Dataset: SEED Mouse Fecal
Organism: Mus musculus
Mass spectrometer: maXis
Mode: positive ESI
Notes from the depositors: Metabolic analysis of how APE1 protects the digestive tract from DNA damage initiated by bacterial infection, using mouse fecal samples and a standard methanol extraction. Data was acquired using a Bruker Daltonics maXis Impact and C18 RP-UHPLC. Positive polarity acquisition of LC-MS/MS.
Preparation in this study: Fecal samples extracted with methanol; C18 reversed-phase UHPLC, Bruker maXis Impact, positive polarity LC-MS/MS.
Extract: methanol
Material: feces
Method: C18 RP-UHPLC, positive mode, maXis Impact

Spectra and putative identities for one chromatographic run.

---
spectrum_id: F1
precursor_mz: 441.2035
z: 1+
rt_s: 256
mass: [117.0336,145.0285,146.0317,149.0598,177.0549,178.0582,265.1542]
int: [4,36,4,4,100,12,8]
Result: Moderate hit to Diferuloyl putrescine, COc1cc(C=CC(=O)NCCCCNC(=O)C=Cc2ccc(O)c(OC)c2)ccc1O; C24H28N2O6 as [M+H]+. The formula is firmer than the structure. Class: Phenols.
Peaks:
- 117.0336 C8H5O+
- 145.0285 C9H5O2+
- 149.0598 C9H9O2+
- 177.0549 C10H9O3+
- 265.1542 C14H21N2O3+

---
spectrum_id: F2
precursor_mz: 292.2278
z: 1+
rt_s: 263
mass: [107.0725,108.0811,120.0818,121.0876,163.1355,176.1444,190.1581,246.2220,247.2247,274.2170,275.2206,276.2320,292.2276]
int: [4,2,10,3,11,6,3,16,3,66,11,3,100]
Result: C18H30NO2+; most likely C18H29NO2 as [M+H]+. No structure assigned.
Peaks:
- 163.1355 C11H17N+•
- 190.1581 C13H20N+
- 246.2220 C17H28N+
- 274.2170 C18H28NO+
- 292.2276 C18H30NO2+ precursor

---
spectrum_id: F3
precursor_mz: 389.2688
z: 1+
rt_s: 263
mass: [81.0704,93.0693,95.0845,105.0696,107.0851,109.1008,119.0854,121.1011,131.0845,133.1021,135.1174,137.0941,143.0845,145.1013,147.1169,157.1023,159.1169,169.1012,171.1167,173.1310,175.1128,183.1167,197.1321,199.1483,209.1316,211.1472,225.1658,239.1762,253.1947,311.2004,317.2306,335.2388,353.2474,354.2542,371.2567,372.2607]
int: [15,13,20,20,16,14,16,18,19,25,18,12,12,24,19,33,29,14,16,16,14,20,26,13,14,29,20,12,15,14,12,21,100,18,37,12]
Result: The ion is C24H37O4+. Class: Steroids and steroid derivatives.
Peaks:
- 81.0704 C6H9+
- 93.0693 C7H9+
- 95.0845 C7H11+
- 105.0696 C8H9+
- 107.0851 C8H11+
- 109.1008 C8H13+
- 119.0854 C9H11+
- 121.1011 C9H13+
- 131.0845 C10H11+
- 133.1021 C10H13+
- 135.1174 C10H15+
- 143.0845 C11H11+
- 145.1013 C11H13+
- 147.1169 C11H15+
- 159.1169 C12H15+
- 169.1012 C13H13+
- 171.1167 C13H15+
- 183.1167 C14H15+
- 197.1321 C15H17+
- 199.1483 C15H19+
- 209.1316 C16H17+
- 211.1472 C16H19+
- 253.1947 C19H25+
- 311.2004 C21H27O2+
- 353.2474 C24H33O2+
- 354.2542 C24H34O2+•
- 371.2567 C24H35O3+

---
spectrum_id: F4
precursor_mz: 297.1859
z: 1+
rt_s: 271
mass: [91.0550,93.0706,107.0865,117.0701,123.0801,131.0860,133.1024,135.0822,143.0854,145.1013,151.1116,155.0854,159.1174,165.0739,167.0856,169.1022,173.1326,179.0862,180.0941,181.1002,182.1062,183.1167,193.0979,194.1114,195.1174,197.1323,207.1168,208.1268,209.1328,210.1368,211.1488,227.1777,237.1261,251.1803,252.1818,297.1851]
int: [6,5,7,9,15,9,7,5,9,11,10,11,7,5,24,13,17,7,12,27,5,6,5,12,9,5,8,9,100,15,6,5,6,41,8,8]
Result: The ion is C20H25O2+.
Peaks:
- 91.0550 C7H7+
- 93.0706 C7H9+
- 117.0701 C9H9+
- 123.0801 C8H11O+
- 131.0860 C10H11+
- 143.0854 C11H11+
- 145.1013 C11H13+
- 151.1116 C10H15O+
- 155.0854 C12H11+
- 159.1174 C12H15+
- 167.0856 C13H11+
- 173.1326 C13H17+
- 179.0862 C14H11+
- 180.0941 C14H12+•
- 181.1002 C14H13+
- 183.1167 C14H15+
- 195.1174 C15H15+
- 197.1323 C15H17+
- 207.1168 C16H15+
- 209.1328 C16H17+
- 211.1488 C16H19+
- 237.1261 C17H17O+
- 251.1803 C19H23+
- 297.1851 C20H25O2+ precursor
Possible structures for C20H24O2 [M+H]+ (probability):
- 0.39 CC(C)c1ccc2c(c1)CCC1C3=C(CCC21C)C(=O)OC3
- 0.61 other

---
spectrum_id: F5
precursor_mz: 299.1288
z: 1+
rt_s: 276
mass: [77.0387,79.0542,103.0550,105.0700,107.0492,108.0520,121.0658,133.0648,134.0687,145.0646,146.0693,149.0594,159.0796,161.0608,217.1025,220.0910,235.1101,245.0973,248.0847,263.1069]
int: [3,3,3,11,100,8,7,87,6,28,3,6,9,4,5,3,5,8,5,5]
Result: Level 2: Enterolactone | C18H18O4 | [M+H]+ | Oc1cccc(CC2C(=O)OCC2Cc2cccc(O)c2)c1. Belongs to Lignans, neolignans and related compounds / Furanoid lignans.
Peaks:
- 77.0387 C6H5+ phenyl
- 79.0542 C6H7+
- 103.0550 C8H7+
- 105.0700 C8H9+
- 107.0492 C7H7O+ (piece *Cc1cccc(O)c1)
- 133.0648 C9H9O+
- 145.0646 C10H9O+
- 149.0594 C9H9O2+
- 159.0796 C11H11O+
- 245.0973 C18H13O+

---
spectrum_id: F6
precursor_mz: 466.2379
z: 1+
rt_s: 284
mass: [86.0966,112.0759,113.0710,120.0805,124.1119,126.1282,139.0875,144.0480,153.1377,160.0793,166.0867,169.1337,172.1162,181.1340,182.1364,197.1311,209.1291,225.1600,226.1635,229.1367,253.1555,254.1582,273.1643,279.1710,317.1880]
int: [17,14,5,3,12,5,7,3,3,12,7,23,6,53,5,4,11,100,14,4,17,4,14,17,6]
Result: C23H36N3O5S+; most likely C23H35N3O5S as [M+H]+. No structure assigned.
Peaks:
- 86.0966 C5H12N+
- 112.0759 C6H10NO+
- 113.0710 C5H9N2O+
- 124.1119 C8H14N+
- 126.1282 C8H16N+
- 139.0875 C7H11N2O+
- 160.0793 C7H14NOS+
- 166.0867 C9H12NO2+
- 169.1337 C9H17N2O+
- 172.1162 C9H18NS+
- 181.1340 C10H17N2O+
- 209.1291 C11H17N2O2+
- 225.1600 C12H21N2O2+
- 253.1555 C13H21N2O3+
- 279.1710 C15H23N2O3+
- 317.1880 C15H29N2O3S+

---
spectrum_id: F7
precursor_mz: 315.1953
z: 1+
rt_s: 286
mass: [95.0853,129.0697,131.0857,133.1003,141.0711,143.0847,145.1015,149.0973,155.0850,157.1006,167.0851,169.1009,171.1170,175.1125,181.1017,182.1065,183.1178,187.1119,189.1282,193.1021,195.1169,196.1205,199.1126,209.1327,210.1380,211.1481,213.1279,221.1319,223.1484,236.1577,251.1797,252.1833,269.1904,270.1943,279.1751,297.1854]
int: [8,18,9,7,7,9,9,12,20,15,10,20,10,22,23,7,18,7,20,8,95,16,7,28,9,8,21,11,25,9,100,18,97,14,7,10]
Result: The ion is C20H27O3+. Class: Prenol lipids.
Peaks:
- 95.0853 C7H11+
- 129.0697 C10H9+
- 131.0857 C10H11+
- 133.1003 C10H13+
- 143.0847 C11H11+
- 145.1015 C11H13+
- 155.0850 C12H11+
- 157.1006 C12H13+
- 167.0851 C13H11+
- 169.1009 C13H13+
- 171.1170 C13H15+
- 175.1125 C12H15O+
- 181.1017 C14H13+
- 187.1119 C13H15O+
- 189.1282 C13H17O+
- 195.1169 C15H15+
- 199.1126 C14H15O+
- 209.1327 C16H17+
- 211.1481 C16H19+
- 213.1279 C15H17O+
- 221.1319 C17H17+
- 223.1484 C17H19+
- 251.1797 C19H23+
- 269.1904 C19H25O+
- 279.1751 C20H23O+
- 297.1854 C20H25O2+

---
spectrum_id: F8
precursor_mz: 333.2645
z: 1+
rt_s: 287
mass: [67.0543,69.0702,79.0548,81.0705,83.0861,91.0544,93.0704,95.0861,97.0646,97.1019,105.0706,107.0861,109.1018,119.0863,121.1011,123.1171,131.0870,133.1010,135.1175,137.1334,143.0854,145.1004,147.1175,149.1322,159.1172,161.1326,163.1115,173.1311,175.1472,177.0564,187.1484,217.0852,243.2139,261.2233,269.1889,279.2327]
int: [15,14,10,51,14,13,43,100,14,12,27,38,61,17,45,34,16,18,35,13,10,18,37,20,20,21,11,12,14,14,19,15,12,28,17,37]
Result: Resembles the [M+H]+ spectrum of 13,14-dihydro Prostaglandin F1-alpha (CCCCCC(O)CCC1C(O)CC(O)C1CCCCCCC(=O)O, m/z 359.2792); the precursor differs by -C2H2. That gives C18H36O5 ([M+H]+). Treat the relationship as a lead only.
Peaks:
- 67.0543 C5H7+
- 69.0702 C5H9+
- 79.0548 C6H7+
- 81.0705 C6H9+
- 83.0861 C6H11+
- 91.0544 C7H7+
- 93.0704 C7H9+
- 95.0861 C7H11+
- 97.1019 C7H13+
- 105.0706 C8H9+
- 107.0861 C8H11+
- 109.1018 C8H13+
- 119.0863 C9H11+
- 121.1011 C9H13+
- 123.1171 C9H15+
- 133.1010 C10H13+
- 135.1175 C10H15+
- 137.1334 C10H17+
- 143.0854 C11H11+
- 145.1004 C11H13+
- 147.1175 C11H15+
- 149.1322 C11H17+
- 159.1172 C12H15+
- 161.1326 C12H17+
- 175.1472 C13H19+
- 279.2327 C18H31O2+

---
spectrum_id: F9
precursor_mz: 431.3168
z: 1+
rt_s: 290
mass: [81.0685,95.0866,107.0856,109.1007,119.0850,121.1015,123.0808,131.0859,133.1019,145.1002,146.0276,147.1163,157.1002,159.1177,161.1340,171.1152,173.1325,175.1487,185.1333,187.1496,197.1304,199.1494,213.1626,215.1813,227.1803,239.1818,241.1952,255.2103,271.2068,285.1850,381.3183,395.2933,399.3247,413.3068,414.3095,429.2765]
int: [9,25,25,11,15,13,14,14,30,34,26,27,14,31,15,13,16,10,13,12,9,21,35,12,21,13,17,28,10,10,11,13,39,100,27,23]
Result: The ion is C27H43O4+. Class: Steroids and steroid derivatives.
Peaks:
- 107.0856 C8H11+
- 109.1007 C8H13+
- 119.0850 C9H11+
- 121.1015 C9H13+
- 123.0808 C8H11O+
- 131.0859 C10H11+
- 133.1019 C10H13+
- 145.1002 C11H13+
- 147.1163 C11H15+
- 157.1002 C12H13+
- 159.1177 C12H15+
- 173.1325 C13H17+
- 175.1487 C13H19+
- 185.1333 C14H17+
- 213.1626 C16H21+
- 227.1803 C17H23+
- 241.1952 C18H25+
- 255.2103 C19H27+
- 271.2068 C19H27O+
- 285.1850 C19H25O2+
- 395.2933 C27H39O2+
- 413.3068 C27H41O3+

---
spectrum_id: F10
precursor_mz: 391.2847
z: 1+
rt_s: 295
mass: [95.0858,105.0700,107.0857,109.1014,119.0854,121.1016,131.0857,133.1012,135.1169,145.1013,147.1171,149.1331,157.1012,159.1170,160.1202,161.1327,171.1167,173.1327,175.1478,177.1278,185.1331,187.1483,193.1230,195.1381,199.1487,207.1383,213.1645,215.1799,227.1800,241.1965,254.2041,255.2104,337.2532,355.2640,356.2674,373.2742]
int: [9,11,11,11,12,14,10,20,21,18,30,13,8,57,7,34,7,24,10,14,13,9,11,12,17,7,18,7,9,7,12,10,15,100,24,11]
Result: C24H39O4+; most likely C24H38O4 as [M+H]+. No structure assigned. Class: Steroids and steroid derivatives.
Peaks:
- 95.0858 C7H11+
- 105.0700 C8H9+
- 107.0857 C8H11+
- 109.1014 C8H13+
- 119.0854 C9H11+
- 121.1016 C9H13+
- 131.0857 C10H11+
- 133.1012 C10H13+
- 135.1169 C10H15+
- 145.1013 C11H13+
- 147.1171 C11H15+
- 149.1331 C11H17+
- 157.1012 C12H13+
- 159.1170 C12H15+
- 161.1327 C12H17+
- 171.1167 C13H15+
- 173.1327 C13H17+
- 175.1478 C13H19+
- 177.1278 C12H17O+
- 185.1331 C14H17+
- 187.1483 C14H19+
- 193.1230 C12H17O2+
- 195.1381 C12H19O2+
- 199.1487 C15H19+
- 207.1383 C13H19O2+
- 213.1645 C16H21+
- 215.1799 C16H23+
- 227.1800 C17H23+
- 254.2041 C19H26+•
- 255.2104 C19H27+
- 337.2532 C24H33O+
- 355.2640 C24H35O2+
- 373.2742 C24H37O3+
Possible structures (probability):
- 0.16 CC(CCC(=O)O)C1CCC2C3CC(=O)C4CC(O)CCC4(C)C3CCC12C as [M+H]+
- 0.06 3beta,7beta-Dihydroxychol-5-en-24-oic Acid, CC(CCC(=O)O)C1CCC2C3C(O)C=C4CC(O)CCC4(C)C3CCC12C as [M+H]+
- 0.04 Muricholic acid, CC(CCC(=O)O)C1CCC2C3C(O)C(O)C4CC(O)CCC4(C)C3CCC12C as [M+H-H2O]+
- 0.04 12alpha-hydroxy-3-oxo-5beta-cholan-24-oate, CC(CCC(=O)O)C1CCC2C3CCC4CC(=O)CCC4(C)C3CC(O)C12C as [M+H]+
- 0.70 other

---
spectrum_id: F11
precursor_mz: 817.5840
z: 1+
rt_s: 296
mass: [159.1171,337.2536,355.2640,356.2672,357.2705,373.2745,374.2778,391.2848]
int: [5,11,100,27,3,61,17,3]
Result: The ion is C48H81O10+. Class: Steroids and steroid derivatives.
Peaks:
- 159.1171 C12H15+
- 337.2536 C24H33O+
- 355.2640 C24H35O2+
- 373.2745 C24H37O3+
Possible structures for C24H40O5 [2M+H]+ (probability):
- 0.30 cholic acid, CC(CCC(=O)O)C1CCC2C3C(O)CC4CC(O)CCC4(C)C3CC(O)C12C
- 0.70 other

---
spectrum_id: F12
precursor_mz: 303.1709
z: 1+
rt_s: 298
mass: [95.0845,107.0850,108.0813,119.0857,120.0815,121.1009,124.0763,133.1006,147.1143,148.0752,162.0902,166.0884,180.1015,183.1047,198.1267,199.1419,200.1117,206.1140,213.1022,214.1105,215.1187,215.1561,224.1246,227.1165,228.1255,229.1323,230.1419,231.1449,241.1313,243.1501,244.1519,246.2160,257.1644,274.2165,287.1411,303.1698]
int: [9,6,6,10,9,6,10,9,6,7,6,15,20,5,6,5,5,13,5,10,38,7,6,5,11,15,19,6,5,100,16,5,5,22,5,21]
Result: C17H23N2O3+; most likely C17H22N2O3 as [M+H]+. No structure assigned.
Peaks:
- 95.0845 C7H11+
- 107.0850 C8H11+
- 108.0813 C7H10N+
- 119.0857 C9H11+
- 120.0815 C8H10N+
- 121.1009 C9H13+
- 124.0763 C7H10NO+
- 133.1006 C10H13+
- 148.0752 C9H10NO+
- 180.1015 C10H14NO2+
- 198.1267 C14H16N+
- 213.1022 C13H13N2O+
- 215.1187 C13H15N2O+
- 227.1165 C14H15N2O+
- 228.1255 C14H16N2O+•
- 229.1323 C14H17N2O+
- 230.1419 C14H18N2O+•
- 243.1501 C15H19N2O+
- 257.1644 C16H21N2O+
- 303.1698 C17H23N2O3+ precursor
Possible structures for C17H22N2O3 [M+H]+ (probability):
- 0.15 CCC1=C(C)C(=O)NC1=Cc1[nH]c(C)c(CCC(=O)O)c1C
- 0.05 CCC1=C(CC)C(=Cc2[nH]cc(CCC(=O)O)c2C)NC1=O
- 0.03 CCC1=C(C)C(=O)NC1=Cc1cc(C)c(CCCC(=O)O)[nH]1
- 0.77 other

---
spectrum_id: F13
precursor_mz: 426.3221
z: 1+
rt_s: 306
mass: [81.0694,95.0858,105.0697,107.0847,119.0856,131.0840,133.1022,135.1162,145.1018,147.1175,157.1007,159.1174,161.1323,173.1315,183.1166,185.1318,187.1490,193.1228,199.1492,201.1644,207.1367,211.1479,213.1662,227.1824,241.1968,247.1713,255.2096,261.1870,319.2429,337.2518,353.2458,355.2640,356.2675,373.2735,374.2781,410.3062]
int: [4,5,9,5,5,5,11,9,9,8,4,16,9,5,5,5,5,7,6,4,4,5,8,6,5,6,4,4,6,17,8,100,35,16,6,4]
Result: [M+NH4]+ of C24H40O5: cholic acid, CC(CCC(=O)O)C1CCC2C3C(O)CC4CC(O)CCC4(C)C3CC(O)C12C, or an isomer much like it. Class: Steroids and steroid derivatives.
Peaks:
- 81.0694 C6H9+
- 95.0858 C7H11+
- 105.0697 C8H9+
- 107.0847 C8H11+
- 119.0856 C9H11+
- 135.1162 C10H15+
- 145.1018 C11H13+
- 147.1175 C11H15+
- 157.1007 C12H13+
- 159.1174 C12H15+
- 161.1323 C12H17+
- 173.1315 C13H17+
- 183.1166 C14H15+
- 185.1318 C14H17+
- 187.1490 C14H19+
- 193.1228 C12H17O2+
- 201.1644 C15H21+
- 207.1367 C13H19O2+
- 211.1479 C16H19+
- 337.2518 C24H33O+
- 355.2640 C24H35O2+
- 373.2735 C24H37O3+
Possible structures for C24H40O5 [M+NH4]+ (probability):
- 0.45 cholic acid, CC(CCC(=O)O)C1CCC2C3C(O)CC4CC(O)CCC4(C)C3CC(O)C12C
- 0.10 Muricholic acid, CC(CCC(=O)O)C1CCC2C3C(O)C(O)C4CC(O)CCC4(C)C3CCC12C
- 0.07 CC(CCC(=O)O)C1C(O)CC2C3C(O)CC4CCCCC4(C)C3CC(O)C21C
- 0.05 CC(CCC(=O)O)C1CC(O)C2C3CCC4CC(O)CCC4(C)C3C(O)CC12C
- 0.04 1,3,12-Trihydroxycholan-24-oic acid, CC(CCC(=O)O)C1CCC2C3CCC4CC(O)CC(O)C4(C)C3CC(O)C12C
- 0.29 other

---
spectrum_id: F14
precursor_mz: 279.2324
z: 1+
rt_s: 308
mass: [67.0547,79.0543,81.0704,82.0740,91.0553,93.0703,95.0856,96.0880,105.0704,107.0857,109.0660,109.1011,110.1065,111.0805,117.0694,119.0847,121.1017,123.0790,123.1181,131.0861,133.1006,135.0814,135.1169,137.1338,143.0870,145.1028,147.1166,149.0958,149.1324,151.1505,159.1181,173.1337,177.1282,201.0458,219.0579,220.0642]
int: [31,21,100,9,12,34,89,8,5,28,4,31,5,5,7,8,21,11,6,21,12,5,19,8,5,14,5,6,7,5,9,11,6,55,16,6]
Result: The ion is C18H31O2+. Class: Fatty Acyls.
Peaks:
- 67.0547 C5H7+
- 79.0543 C6H7+
- 81.0704 C6H9+
- 93.0703 C7H9+
- 95.0856 C7H11+
- 105.0704 C8H9+
- 107.0857 C8H11+
- 109.1011 C8H13+
- 111.0805 C7H11O+
- 117.0694 C9H9+
- 119.0847 C9H11+
- 121.1017 C9H13+
- 131.0861 C10H11+
- 133.1006 C10H13+
- 135.1169 C10H15+
- 147.1166 C11H15+
- 149.0958 C10H13O+
- 149.1324 C11H17+
- 177.1282 C12H17O+

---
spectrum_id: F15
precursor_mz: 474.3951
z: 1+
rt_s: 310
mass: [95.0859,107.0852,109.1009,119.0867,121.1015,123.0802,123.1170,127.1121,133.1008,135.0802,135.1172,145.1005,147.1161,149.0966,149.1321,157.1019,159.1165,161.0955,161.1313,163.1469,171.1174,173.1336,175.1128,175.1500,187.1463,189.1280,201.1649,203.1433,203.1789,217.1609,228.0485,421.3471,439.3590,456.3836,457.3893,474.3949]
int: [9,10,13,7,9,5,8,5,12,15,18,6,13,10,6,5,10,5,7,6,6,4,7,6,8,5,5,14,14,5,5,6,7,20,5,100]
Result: The ion is C30H52NO3+.
Peaks:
- 95.0859 C7H11+
- 107.0852 C8H11+
- 109.1009 C8H13+
- 121.1015 C9H13+
- 123.0802 C8H11O+
- 123.1170 C9H15+
- 127.1121 C8H15O+
- 133.1008 C10H13+
- 135.0802 C9H11O+
- 135.1172 C10H15+
- 145.1005 C11H13+
- 147.1161 C11H15+
- 149.0966 C10H13O+
- 149.1321 C11H17+
- 157.1019 C12H13+
- 159.1165 C12H15+
- 161.0955 C11H13O+
- 171.1174 C13H15+
- 189.1280 C13H17O+
- 203.1433 C14H19O+
- 203.1789 C15H23+
- 421.3471 C30H45O+
- 439.3590 C30H47O2+
- 456.3836 C30H50NO2+
- 474.3949 C30H52NO3+ precursor

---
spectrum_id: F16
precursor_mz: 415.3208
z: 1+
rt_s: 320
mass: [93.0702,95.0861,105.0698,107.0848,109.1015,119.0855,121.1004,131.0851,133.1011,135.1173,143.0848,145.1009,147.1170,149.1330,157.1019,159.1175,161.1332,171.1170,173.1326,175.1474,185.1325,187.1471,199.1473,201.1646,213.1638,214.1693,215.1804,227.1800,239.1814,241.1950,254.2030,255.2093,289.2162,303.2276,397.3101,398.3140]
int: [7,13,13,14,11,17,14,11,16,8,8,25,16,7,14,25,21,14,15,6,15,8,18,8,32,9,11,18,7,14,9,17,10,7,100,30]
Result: [M+H-2H2O]+ of trihydroxycholestanoic acid (C27H46O5); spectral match. CC(CCCC(C)C1CCC2C3C(O)CC4CC(O)CCC4(C)C3CC(O)C12C)C(=O)O. Class: Steroids and steroid derivatives.
Peaks:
- 95.0861 C7H11+
- 105.0698 C8H9+
- 107.0848 C8H11+
- 109.1015 C8H13+
- 119.0855 C9H11+
- 121.1004 C9H13+
- 131.0851 C10H11+
- 133.1011 C10H13+
- 135.1173 C10H15+
- 143.0848 C11H11+
- 145.1009 C11H13+
- 147.1170 C11H15+
- 149.1330 C11H17+
- 157.1019 C12H13+
- 159.1175 C12H15+
- 161.1332 C12H17+
- 171.1170 C13H15+
- 173.1326 C13H17+
- 175.1474 C13H19+
- 185.1325 C14H17+
- 187.1471 C14H19+
- 199.1473 C15H19+
- 201.1646 C15H21+
- 213.1638 C16H21+
- 215.1804 C16H23+
- 227.1800 C17H23+
- 241.1950 C18H25+
- 255.2093 C19H27+
- 289.2162 C19H29O2+
- 397.3101 C27H41O2+

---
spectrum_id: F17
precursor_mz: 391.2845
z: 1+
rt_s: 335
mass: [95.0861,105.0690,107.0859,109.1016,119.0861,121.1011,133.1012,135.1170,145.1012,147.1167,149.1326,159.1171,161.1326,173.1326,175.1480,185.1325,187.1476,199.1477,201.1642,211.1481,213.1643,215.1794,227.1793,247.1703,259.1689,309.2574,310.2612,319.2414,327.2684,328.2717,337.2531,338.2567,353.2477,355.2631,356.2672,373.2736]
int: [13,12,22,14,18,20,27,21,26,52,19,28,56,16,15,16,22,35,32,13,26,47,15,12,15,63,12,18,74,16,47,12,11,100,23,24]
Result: [M+H]+ of 12-Ketolithocholic acid (C24H38O4); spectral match. CC(CCC(=O)O)C1CCC2C3CCC4CC(O)CCC4(C)C3CC(=O)C12C. Compound class: Lipids and lipid-like molecules / Steroids and steroid derivatives.
Peaks:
- 95.0861 C7H11+
- 105.0690 C8H9+
- 107.0859 C8H11+
- 109.1016 C8H13+
- 119.0861 C9H11+
- 121.1011 C9H13+
- 133.1012 C10H13+
- 135.1170 C10H15+
- 145.1012 C11H13+
- 147.1167 C11H15+
- 149.1326 C11H17+
- 159.1171 C12H15+
- 161.1326 C12H17+
- 173.1326 C13H17+
- 175.1480 C13H19+
- 185.1325 C14H17+
- 187.1476 C14H19+
- 199.1477 C15H19+
- 201.1642 C15H21+
- 211.1481 C16H19+
- 213.1643 C16H21+
- 215.1794 C16H23+
- 227.1793 C17H23+
- 247.1703 C16H23O2+
- 259.1689 C17H23O2+
- 309.2574 C23H33+
- 319.2414 C24H31+
- 327.2684 C23H35O+
- 337.2531 C24H33O+
- 355.2631 C24H35O2+
- 373.2736 C24H37O3+

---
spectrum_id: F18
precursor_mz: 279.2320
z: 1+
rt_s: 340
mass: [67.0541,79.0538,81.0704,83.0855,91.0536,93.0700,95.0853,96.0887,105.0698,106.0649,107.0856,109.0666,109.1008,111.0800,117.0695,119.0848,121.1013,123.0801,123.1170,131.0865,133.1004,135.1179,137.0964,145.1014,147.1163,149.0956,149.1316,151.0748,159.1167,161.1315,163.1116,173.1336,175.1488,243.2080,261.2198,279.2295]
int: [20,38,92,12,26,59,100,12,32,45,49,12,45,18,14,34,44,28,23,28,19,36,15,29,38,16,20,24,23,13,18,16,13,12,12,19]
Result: The ion is C18H31O2+. Class: Fatty Acyls.
Peaks:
- 67.0541 C5H7+
- 79.0538 C6H7+
- 81.0704 C6H9+
- 83.0855 C6H11+
- 91.0536 C7H7+
- 93.0700 C7H9+
- 95.0853 C7H11+
- 105.0698 C8H9+
- 107.0856 C8H11+
- 109.1008 C8H13+
- 111.0800 C7H11O+
- 117.0695 C9H9+
- 119.0848 C9H11+
- 121.1013 C9H13+
- 123.0801 C8H11O+
- 123.1170 C9H15+
- 133.1004 C10H13+
- 137.0964 C9H13O+
- 145.1014 C11H13+
- 147.1163 C11H15+
- 149.0956 C10H13O+
- 149.1316 C11H17+
- 151.0748 C9H11O2+
- 161.1315 C12H17+
- 163.1116 C11H15O+
- 175.1488 C13H19+
- 261.2198 C18H29O+
- 279.2295 C18H31O2+ precursor
